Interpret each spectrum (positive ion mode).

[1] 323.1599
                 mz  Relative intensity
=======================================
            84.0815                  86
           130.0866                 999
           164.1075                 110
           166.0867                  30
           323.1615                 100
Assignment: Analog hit: H-Leu-Phe-OH | CC(C)CC(N)C(=O)NC(Cc1ccccc1)C(=O)O | [M+H]+ | delta +43.9898 | +CO2. That gives C16H22N2O5 ([M+H]+). The formula is firmer than the structure. tR 436 s.

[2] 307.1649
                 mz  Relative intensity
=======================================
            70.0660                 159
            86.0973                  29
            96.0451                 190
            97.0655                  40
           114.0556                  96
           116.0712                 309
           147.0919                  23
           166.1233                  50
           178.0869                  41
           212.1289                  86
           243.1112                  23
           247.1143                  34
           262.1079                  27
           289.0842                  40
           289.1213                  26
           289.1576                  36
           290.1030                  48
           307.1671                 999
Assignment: The ion is C16H23N2O4+. Class: Carboxylic acids and derivatives. Estimated probability 0.94. tR 436 s.

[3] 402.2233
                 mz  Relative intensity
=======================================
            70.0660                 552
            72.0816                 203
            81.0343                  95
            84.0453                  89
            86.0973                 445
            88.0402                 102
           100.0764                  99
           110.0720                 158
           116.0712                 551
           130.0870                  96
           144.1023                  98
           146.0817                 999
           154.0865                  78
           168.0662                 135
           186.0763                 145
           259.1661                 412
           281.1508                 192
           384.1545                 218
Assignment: Fragment formulas: 259.1661 C12H23N2O4+, 146.0817 C6H12NO3+, 116.0712 C5H10NO2+, 86.0973 C5H12N+, 72.0816 C4H10N+, 70.0660 C4H8N+. Likely formula C18H31N3O7 ([M+H]+, ion C18H32N3O7+). Class: Carboxylic acids and derivatives. Estimated probability 0.99. tR 436 s.

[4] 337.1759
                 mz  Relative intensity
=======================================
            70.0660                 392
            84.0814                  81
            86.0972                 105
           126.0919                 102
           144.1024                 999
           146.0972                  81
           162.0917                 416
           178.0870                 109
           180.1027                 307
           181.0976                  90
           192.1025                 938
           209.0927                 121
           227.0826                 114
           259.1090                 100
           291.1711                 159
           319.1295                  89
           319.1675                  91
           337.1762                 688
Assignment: The ion is C17H25N2O5+. Estimated probability 1.00. tR 437 s.

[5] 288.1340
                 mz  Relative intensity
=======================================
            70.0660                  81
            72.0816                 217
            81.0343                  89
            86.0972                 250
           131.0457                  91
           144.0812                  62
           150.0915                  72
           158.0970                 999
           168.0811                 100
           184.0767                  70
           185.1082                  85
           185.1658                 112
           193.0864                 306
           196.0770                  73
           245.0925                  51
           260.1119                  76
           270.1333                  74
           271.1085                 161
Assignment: The ion is C15H18N3O3+. Estimated probability 0.99. tR 437 s.

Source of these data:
Source given for the study: cereal vinegar sediment (food)
MS platform: Q Exactive HF-X
Preparation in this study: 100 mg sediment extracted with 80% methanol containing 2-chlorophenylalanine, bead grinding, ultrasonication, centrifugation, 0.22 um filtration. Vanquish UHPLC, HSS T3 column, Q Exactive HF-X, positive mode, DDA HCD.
Sample metadata: extract: 80% methanol; material: cereal vinegar sediment; method: positive mode, HSS T3, Q Exactive HF-X
Project: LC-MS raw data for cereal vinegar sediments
Tags: cereal vinegar sediment, LC-MS
